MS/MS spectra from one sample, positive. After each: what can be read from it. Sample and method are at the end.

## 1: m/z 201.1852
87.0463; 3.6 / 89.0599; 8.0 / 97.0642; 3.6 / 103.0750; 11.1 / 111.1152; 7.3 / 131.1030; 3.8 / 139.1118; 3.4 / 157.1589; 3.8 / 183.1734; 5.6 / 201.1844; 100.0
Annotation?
Ion C12H25O2+, likely [M+H]+ of C12H24O2; structure open. Retention time: 379 s.
Assigned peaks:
201.1844 C12H25O2+ (precursor)
183.1734 C12H23O+
157.1589 C10H21O+
139.1118 C9H15O+
111.1152 C8H15+
103.0750 C5H11O2+
97.0642 C6H9O+
Possible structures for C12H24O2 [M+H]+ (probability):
Decyl acetate, CCCCCCCCCCOC(C)=O (28%)
Dodecanoic acid, CCCCCCCCCCCC(=O)O (13%)
Methyl undecanoate, CCCCCCCCCCC(=O)OC (10%)
something else (49%)

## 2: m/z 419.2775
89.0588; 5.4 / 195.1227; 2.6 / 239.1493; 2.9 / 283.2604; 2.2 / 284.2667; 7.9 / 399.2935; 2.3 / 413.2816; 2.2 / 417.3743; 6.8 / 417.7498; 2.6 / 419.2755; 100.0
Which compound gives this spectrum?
No annotation. Retention time: 395 s.

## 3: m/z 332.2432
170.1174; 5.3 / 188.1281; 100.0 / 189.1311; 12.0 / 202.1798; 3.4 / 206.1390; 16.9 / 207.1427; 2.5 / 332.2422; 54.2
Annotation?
Ion C17H34NO5+, likely [M+H]+ of C17H33NO5; structure open. Retention time: 296 s.
Assigned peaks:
332.2422 C17H34NO5+ (precursor)
206.1390 C9H20NO4+
188.1281 C9H18NO3+
170.1174 C9H16NO2+
Possible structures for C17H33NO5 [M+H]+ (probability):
CCCCCCCC(=O)OCCCNC(=O)C(O)C(C)(C)CO (in silico) (18%)
something else (82%)

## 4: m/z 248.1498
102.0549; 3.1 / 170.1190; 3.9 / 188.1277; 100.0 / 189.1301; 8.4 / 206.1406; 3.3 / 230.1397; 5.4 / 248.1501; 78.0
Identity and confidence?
The ion is C11H22NO5+. Retention time: 144 s.
Assigned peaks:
248.1501 C11H22NO5+ (precursor)
230.1397 C11H20NO4+
188.1277 C9H18NO3+

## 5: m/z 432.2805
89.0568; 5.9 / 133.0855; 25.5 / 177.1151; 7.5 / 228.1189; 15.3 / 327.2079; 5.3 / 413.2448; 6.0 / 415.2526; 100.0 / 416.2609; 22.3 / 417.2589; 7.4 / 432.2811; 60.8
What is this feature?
The ion is C18H42NO10+. This ion alone may not settle the call. Retention time: 152 s.
Assigned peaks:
432.2811 C18H42NO10+ (precursor)
415.2526 C18H39O10+
133.0855 C6H13O3+

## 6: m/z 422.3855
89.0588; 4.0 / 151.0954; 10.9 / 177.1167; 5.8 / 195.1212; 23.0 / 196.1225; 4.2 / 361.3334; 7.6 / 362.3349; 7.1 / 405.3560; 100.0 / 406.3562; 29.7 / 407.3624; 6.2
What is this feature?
The ion is C23H52NO5+. Class: Organooxygen compounds. Retention time: 465 s.
Assigned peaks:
406.3562 C22H48NO5+
405.3560 C23H49O5+
361.3334 C21H45O4+
195.1212 C8H19O5+
151.0954 C6H15O4+

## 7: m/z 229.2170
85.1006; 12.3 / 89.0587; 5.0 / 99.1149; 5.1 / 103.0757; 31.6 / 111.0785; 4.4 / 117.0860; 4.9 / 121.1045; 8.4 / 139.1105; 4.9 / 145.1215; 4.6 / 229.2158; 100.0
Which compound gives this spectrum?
Ion C14H29O2+, likely [M+H]+ of C14H28O2; structure open. Retention time: 422 s.
Assigned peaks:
229.2158 C14H29O2+ (precursor)
145.1215 C8H17O2+
111.0785 C7H11O+
103.0757 C5H11O2+
99.1149 C7H15+
85.1006 C6H13+
Possible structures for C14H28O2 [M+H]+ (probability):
Ethyl dodecanoate, CCCCCCCCCCCC(=O)OCC (36%)
Methyl tridecanoate, CCCCCCCCCCCCC(=O)OC (21%)
Dodecyl acetate, CCCCCCCCCCCCOC(C)=O (12%)
something else (31%)

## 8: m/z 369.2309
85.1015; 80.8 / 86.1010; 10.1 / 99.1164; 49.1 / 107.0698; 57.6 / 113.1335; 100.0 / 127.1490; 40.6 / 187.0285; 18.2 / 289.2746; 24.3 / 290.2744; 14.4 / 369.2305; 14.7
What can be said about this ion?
Ion C17H37O6S+, likely [M+H]+ of C17H36O6S; structure open. Retention time: 349 s.
Assigned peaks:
369.2305 C17H37O6S+ (precursor)
289.2746 C17H37O3+
187.0285 C4H11O6S+
127.1490 C9H19+
113.1335 C8H17+
107.0698 C4H11O3+
99.1164 C7H15+
85.1015 C6H13+
Possible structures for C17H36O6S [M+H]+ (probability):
2-(2-tridecoxyethoxy)ethyl hydrogen sulfate, CCCCCCCCCCCCCOCCOCCOS(=O)(=O)O (27%)
2-(2-tridecan-2-yloxyethoxy)ethyl hydrogen sulfate, CCCCCCCCCCCC(C)OCCOCCOS(=O)(=O)O (7%)
something else (66%)

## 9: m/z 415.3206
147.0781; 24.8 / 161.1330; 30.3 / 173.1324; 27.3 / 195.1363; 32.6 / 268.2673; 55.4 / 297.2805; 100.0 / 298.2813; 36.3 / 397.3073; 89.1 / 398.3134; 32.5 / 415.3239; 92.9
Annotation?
The ion is C27H43O3+. Retention time: 385 s.
Assigned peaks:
415.3239 C27H43O3+ (precursor)
397.3073 C27H41O2+
297.2805 C19H37O2+
195.1363 C12H19O2+
173.1324 C13H17+
161.1330 C12H17+
Possible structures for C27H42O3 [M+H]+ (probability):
delta7-Dafachronic acid, CC(CCCC(C)C1CCC2C3=CCC4CC(=O)CCC4(C)C3CCC21C)C(=O)O (8%)
25-hydroxy-24-oxocalciol, C=C1CCC(O)CC1=CC=C1CCCC2(C)C1CCC2C(C)CCC(=O)C(C)(C)O (3%)
something else (89%)

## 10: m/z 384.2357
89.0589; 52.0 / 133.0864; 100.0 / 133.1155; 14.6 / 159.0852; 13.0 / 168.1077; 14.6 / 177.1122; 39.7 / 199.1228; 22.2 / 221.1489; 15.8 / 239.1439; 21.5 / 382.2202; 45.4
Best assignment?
Ion C18H35NNaO6+, likely [M+Na]+ of C18H35NO6; structure open. Class: Carboxylic acids and derivatives. This ion alone may not settle the call. Retention time: 193 s.
Assigned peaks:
221.1489 C12H22NaO2+
177.1122 C8H17O4+
133.0864 C6H13O3+
89.0589 C4H9O2+

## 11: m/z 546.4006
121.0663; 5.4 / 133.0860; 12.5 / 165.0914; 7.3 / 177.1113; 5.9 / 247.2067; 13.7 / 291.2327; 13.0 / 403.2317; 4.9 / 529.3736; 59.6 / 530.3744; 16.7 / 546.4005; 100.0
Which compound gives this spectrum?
Ion C29H56NO8+, likely [M+NH4]+ of C29H52O8; structure open. Retention time: 392 s.
Assigned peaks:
546.4005 C29H56NO8+ (precursor)
529.3736 C29H53O8+
403.2317 C20H35O8+
291.2327 C19H31O2+
247.2067 C17H27O+
165.0914 C10H13O2+
121.0663 C8H9O+
Possible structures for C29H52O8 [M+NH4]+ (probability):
CCCCCCC(C)(C)c1ccc(OCCOCCOCCOCCOCCOCCOCCO)cc1 (31%)
CCCCCCCCCc1ccc(OCCOCCOCCOCCOCCOCCOCCO)cc1 (15%)
CCC(C)CCC(CC)c1ccc(OCCOCCOCCOCCOCCOCCOCCO)cc1 (5%)
CC(C)CCCCCCc1ccc(OCCOCCOCCOCCOCCOCCOCCO)cc1 (4%)
something else (45%)

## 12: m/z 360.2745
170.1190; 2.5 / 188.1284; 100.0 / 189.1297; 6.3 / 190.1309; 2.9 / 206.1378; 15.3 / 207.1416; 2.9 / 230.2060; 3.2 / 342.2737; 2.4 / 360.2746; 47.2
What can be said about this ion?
Ion C19H38NO5+, likely [M+H]+ of C19H37NO5; structure open. Retention time: 339 s.
Assigned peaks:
360.2746 C19H38NO5+ (precursor)
206.1378 C9H20NO4+
188.1284 C9H18NO3+
Possible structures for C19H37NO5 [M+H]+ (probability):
CCCCCCCCCC(=O)OCCCNC(=O)C(O)C(C)(C)CO (in silico) (18%)
something else (82%)

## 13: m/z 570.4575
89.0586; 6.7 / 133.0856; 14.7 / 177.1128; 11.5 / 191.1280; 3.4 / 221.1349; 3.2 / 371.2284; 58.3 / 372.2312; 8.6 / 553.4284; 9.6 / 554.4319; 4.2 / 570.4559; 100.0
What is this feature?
Ion C29H64NO9+, likely [M+NH4]+ of C29H60O9; structure open. Retention time: 414 s.
Assigned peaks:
570.4559 C29H64NO9+ (precursor)
553.4284 C29H61O9+
371.2284 C16H35O9+
191.1280 C9H19O4+
177.1128 C8H17O4+
133.0856 C6H13O3+
89.0586 C4H9O2+
Possible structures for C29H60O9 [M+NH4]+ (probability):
CCCCCCCCCCCC(C)OCCOCCOCCOCCOCCOCCOCCOCCO (23%)
CCCCCCCCCCCCCOCCOCCOCCOCCOCCOCCOCCOCCO (6%)
CCCCCCC(CCCCCC)OCCOCCOCCOCCOCCOCCOCCOCCO (in silico) (3%)
something else (68%)

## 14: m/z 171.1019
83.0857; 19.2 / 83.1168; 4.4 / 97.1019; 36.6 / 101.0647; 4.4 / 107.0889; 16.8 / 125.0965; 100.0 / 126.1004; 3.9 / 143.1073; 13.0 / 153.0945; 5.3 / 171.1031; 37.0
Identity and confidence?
The ion is C9H15O3+. Retention time: 189 s.
Assigned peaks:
171.1031 C9H15O3+ (precursor)
143.1073 C8H15O2+
125.0965 C8H13O+
97.1019 C7H13+
83.0857 C6H11+
Possible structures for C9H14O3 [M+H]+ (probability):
3-butyl-3-methyloxolane-2,5-dione, CCCCC1(C)CC(=O)OC1=O (5%)
3,3,4,4-tetramethyloxane-2,6-dione, CC1(C)CC(=O)OC(=O)C1(C)C (5%)
3-methyl-3-propyloxane-2,6-dione, CCCC1(C)CCC(=O)OC1=O (3%)
something else (87%)

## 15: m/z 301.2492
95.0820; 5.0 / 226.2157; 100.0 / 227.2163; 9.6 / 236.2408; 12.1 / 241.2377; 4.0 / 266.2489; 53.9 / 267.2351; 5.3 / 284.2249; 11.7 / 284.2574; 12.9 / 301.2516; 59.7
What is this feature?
Ion C16H33N2O3+, likely [M+H]+ of C16H32N2O3; structure open. Retention time: 275 s.
Assigned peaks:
284.2249 C16H30NO3+
226.2157 C14H28NO+
Possible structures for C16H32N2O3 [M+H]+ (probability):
2-[2-(dodecanoylamino)ethylamino]acetic acid, CCCCCCCCCCCC(=O)NCCNCC(=O)O (37%)
something else (63%)

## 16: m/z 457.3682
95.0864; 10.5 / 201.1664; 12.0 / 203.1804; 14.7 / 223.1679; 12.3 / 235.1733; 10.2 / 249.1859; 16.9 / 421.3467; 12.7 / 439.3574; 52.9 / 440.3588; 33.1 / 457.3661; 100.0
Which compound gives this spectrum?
The ion is C30H49O3+. Retention time: 436 s.
Assigned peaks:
457.3661 C30H49O3+ (precursor)
439.3574 C30H47O2+
421.3467 C30H45O+
249.1859 C16H25O2+
223.1679 C14H23O2+
203.1804 C15H23+
95.0864 C7H11+

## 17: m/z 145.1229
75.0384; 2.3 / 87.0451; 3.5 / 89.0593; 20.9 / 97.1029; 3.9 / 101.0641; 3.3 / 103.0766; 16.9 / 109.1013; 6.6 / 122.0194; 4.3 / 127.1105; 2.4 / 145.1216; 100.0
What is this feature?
Ion C8H17O2+, likely [M+H]+ of C8H16O2; structure open. Retention time: 279 s.
Assigned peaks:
145.1216 C8H17O2+ (precursor)
127.1105 C8H15O+
109.1013 C8H13+
103.0766 C5H11O2+
97.1029 C7H13+
87.0451 C4H7O2+
Possible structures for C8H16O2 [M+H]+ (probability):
octanoate, CCCCCCCC(=O)O (23%)
6-Methylheptanoic acid, CC(C)CCCCC(=O)O (5%)
Methyl heptanoate, CCCCCCC(=O)OC (4%)
something else (68%)

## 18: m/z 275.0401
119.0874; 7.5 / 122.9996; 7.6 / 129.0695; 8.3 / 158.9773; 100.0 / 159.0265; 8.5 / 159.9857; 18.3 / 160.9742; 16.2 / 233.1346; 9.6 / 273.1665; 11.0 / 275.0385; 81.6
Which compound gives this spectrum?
The ion is C16H13Cl2+. Retention time: 251 s.
Assigned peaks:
275.0385 C16H13Cl2+ (precursor)
158.9773 C7H5Cl2+
129.0695 C10H9+
122.9996 C7H4Cl+

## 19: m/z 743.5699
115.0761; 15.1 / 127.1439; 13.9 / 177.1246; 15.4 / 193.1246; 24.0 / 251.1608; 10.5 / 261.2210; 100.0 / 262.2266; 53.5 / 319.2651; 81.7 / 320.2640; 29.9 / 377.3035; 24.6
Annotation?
Unassigned. Retention time: 522 s.

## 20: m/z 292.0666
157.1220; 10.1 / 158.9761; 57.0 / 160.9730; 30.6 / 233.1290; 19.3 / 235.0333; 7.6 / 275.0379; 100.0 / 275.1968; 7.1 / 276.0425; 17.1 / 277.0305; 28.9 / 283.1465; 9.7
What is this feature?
The ion is C16H16Cl2N+. Retention time: 251 s.
Assigned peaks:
275.0379 C16H13Cl2+
158.9761 C7H5Cl2+

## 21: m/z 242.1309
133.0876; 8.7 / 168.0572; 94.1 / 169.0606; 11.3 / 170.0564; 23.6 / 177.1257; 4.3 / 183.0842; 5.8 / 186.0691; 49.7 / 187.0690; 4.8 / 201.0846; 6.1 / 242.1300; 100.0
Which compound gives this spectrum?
Best structure, with high confidence: threo-Dihydrobupropion, CC(NC(C)(C)C)C(O)c1cccc(Cl)c1 (C13H20ClNO, [M+H]+). Retention time: 192 s.
Assigned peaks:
242.1300 C13H21ClNO+ (precursor)
186.0691 C9H13ClNO+
177.1257 C12H17O+
168.0572 C9H11ClN+
Possible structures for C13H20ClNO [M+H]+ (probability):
threo-Dihydrobupropion, CC(NC(C)(C)C)C(O)c1cccc(Cl)c1 (94%)
something else (6%)

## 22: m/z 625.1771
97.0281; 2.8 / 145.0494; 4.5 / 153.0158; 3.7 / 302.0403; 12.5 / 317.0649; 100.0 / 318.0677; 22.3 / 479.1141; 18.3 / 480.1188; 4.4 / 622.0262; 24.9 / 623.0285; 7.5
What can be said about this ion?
The ion is C28H33O16+. Class: Flavonoids. Retention time: 176 s.
Assigned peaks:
479.1141 C22H23O12+
317.0649 C16H13O7+
145.0494 C6H9O4+

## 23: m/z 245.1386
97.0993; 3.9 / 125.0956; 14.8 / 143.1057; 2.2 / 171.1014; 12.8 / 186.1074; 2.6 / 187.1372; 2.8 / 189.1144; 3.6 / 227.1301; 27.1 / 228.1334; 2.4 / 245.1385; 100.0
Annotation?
The ion is C12H21O5+. Retention time: 182 s.
Assigned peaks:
245.1385 C12H21O5+ (precursor)
227.1301 C12H19O4+
171.1014 C9H15O3+
143.1057 C8H15O2+
125.0956 C8H13O+
97.0993 C7H13+

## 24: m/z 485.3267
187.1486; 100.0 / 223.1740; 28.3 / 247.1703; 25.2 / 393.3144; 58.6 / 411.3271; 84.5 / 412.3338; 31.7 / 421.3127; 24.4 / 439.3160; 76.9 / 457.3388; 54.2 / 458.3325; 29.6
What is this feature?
The ion is C30H45O5+. Retention time: 329 s.
Assigned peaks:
439.3160 C29H43O3+
421.3127 C29H41O2+
411.3271 C28H43O2+
393.3144 C28H41O+
247.1703 C16H23O2+
187.1486 C14H19+

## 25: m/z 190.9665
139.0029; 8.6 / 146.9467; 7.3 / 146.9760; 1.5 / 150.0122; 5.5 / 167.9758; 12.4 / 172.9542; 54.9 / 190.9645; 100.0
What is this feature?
Ion C7H5Cl2O2+, likely [M+H]+ of C7H4Cl2O2; structure open. Retention time: 241 s.
Assigned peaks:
190.9645 C7H5Cl2O2+ (precursor)
172.9542 C7H3Cl2O+
Possible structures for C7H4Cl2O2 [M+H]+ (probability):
2,4-Dichlorobenzoic acid, O=C(O)c1ccc(Cl)cc1Cl (32%)
2,6-dichlorobenzoic acid, O=C(O)c1c(Cl)cccc1Cl (18%)
2,5-dichlorobenzoic acid, O=C(O)c1cc(Cl)ccc1Cl (6%)
3,4-dichlorobenzoic acid, O=C(O)c1ccc(Cl)c(Cl)c1 (6%)
something else (38%)

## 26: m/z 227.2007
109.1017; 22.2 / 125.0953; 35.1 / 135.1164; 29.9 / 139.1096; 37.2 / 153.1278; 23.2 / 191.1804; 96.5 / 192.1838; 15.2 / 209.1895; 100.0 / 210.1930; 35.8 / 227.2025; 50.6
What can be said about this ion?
Ion C14H27O2+, likely [M+H]+ of C14H26O2; structure open. Retention time: 395 s.
Assigned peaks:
227.2025 C14H27O2+ (precursor)
209.1895 C14H25O+
191.1804 C14H23+
153.1278 C10H17O+
125.0953 C8H13O+
109.1017 C8H13+

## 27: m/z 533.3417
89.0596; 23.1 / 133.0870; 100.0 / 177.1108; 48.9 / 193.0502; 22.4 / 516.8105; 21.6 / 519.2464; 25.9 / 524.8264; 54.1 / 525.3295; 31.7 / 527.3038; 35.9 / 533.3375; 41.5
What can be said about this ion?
No confident match or formula. Retention time: 209 s.

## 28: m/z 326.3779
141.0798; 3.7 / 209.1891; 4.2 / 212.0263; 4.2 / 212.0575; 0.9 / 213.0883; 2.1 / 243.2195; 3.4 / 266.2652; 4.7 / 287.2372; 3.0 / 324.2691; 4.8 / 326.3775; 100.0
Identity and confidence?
Unknown. Retention time: 472 s.

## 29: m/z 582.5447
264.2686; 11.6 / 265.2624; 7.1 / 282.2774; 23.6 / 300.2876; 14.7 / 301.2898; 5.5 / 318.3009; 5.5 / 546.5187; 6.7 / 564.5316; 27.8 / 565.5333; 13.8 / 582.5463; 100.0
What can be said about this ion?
The ion is C36H72NO4+. Retention time: 578 s.
Assigned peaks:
582.5463 C36H72NO4+ (precursor)
564.5316 C36H70NO3+
546.5187 C36H68NO2+
318.3009 C18H40NO3+
300.2876 C18H38NO2+
282.2774 C18H36NO+
264.2686 C18H34N+

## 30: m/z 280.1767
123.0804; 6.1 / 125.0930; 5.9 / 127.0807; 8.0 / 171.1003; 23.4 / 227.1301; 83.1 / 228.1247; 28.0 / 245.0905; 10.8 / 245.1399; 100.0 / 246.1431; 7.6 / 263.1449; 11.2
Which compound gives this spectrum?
The ion is C12H26NO6+. Class: Hydroxy acids and derivatives. Retention time: 182 s.
Assigned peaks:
245.1399 C12H21O5+
228.1247 C11H18NO4+
227.1301 C12H19O4+
171.1003 C9H15O3+
123.0804 C8H11O+

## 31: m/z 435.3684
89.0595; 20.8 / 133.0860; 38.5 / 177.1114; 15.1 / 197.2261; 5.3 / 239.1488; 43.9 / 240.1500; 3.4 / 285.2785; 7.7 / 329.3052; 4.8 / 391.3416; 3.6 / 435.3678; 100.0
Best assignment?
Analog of Laureth-5 (CCCCCCCCCCCCOCCOCCOCCOCCOCCO); mass difference +28.0313, +C2H4. So [M+H]+ of C24H50O6. Suggests C2H4 more (chain two carbons longer, or two methyls). The scaffold is a hypothesis. Retention time: 444 s.
Assigned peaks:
435.3678 C24H51O6+ (precursor)
239.1488 C10H23O6+
197.2261 C14H29+

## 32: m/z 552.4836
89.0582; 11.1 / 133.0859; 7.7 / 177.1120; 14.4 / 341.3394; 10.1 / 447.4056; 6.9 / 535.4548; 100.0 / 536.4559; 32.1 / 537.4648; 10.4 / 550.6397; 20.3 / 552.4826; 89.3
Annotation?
Ion C30H66NO7+, likely [M+NH4]+ of C30H62O7; structure open. Retention time: 515 s.
Assigned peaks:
552.4826 C30H66NO7+ (precursor)
535.4548 C30H63O7+
447.4056 C26H55O5+
Possible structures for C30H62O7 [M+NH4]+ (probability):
CCCCCCCCCCCCCCCCCCOCCOCCOCCOCCOCCOCCO (49%)
something else (51%)

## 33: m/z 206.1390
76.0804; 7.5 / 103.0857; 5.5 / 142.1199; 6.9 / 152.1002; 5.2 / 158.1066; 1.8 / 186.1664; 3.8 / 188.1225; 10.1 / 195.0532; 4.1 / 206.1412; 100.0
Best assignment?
No annotation. Retention time: 313 s.

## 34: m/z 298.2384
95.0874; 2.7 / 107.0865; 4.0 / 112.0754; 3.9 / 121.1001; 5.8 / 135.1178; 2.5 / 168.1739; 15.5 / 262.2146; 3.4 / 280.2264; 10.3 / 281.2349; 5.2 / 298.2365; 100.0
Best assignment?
Ion C17H32NO3+, likely [M+H]+ of C17H31NO3; structure open. Retention time: 301 s.
Assigned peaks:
298.2365 C17H32NO3+ (precursor)
280.2264 C17H30NO2+
262.2146 C17H28NO+
168.1739 C11H22N+
135.1178 C10H15+
121.1001 C9H13+
112.0754 C6H10NO+
107.0865 C8H11+

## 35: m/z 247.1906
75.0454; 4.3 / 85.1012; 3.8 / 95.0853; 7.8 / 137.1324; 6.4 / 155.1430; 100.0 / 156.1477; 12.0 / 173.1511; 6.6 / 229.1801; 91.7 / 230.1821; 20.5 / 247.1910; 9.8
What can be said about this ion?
The ion is C13H27O4+. Retention time: 305 s.
Assigned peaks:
247.1910 C13H27O4+ (precursor)
229.1801 C13H25O3+
155.1430 C10H19O+
137.1324 C10H17+
95.0853 C7H11+
75.0454 C3H7O2+

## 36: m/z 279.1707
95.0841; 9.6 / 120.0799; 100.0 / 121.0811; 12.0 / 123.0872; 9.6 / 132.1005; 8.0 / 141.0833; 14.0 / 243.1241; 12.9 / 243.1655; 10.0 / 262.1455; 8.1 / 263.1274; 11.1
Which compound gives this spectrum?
Ion C15H23N2O3+, likely [M+H]+ of C15H22N2O3; structure open. Class: Carboxylic acids and derivatives. Retention time: 150 s.
Assigned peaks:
262.1455 C15H20NO3+
132.1005 C6H14NO2+
120.0799 C8H10N+
95.0841 C7H11+

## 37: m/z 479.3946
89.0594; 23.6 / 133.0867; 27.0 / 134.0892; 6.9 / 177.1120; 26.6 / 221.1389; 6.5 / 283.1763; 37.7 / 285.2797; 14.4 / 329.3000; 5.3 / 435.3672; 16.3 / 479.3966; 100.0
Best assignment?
Ion C26H55O7+, likely [M+H]+ of C26H54O7; structure open. Retention time: 444 s.
Assigned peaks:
479.3966 C26H55O7+ (precursor)
435.3672 C24H51O6+
285.2797 C18H37O2+
283.1763 C12H27O7+
Possible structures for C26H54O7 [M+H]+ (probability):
3,6,9,12,15,18-Hexaoxadotriacontan-1-ol, CCCCCCCCCCCCCCOCCOCCOCCOCCOCCOCCO (47%)
something else (53%)

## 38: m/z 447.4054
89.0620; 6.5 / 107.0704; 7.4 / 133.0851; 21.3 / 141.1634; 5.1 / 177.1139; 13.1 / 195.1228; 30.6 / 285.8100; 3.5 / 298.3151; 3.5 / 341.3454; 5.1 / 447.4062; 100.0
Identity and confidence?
Ion C26H55O5+, likely [M+H]+ of C26H54O5; structure open. Retention time: 517 s.
Assigned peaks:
447.4062 C26H55O5+ (precursor)
195.1228 C8H19O5+
141.1634 C10H21+
107.0704 C4H11O3+
Possible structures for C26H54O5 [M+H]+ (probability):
2-[2-[2-(2-octadecoxyethoxy)ethoxy]ethoxy]ethanol, CCCCCCCCCCCCCCCCCCOCCOCCOCCOCCO (49%)
something else (51%)

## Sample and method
Source: Homo sapiens
Acquired on: maXis
Study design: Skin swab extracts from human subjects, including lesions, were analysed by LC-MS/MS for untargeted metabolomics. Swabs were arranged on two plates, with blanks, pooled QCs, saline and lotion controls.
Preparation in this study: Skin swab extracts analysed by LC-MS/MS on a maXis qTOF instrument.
Sample metadata: material: skin swab extract
Project: skin swabs
MassIVE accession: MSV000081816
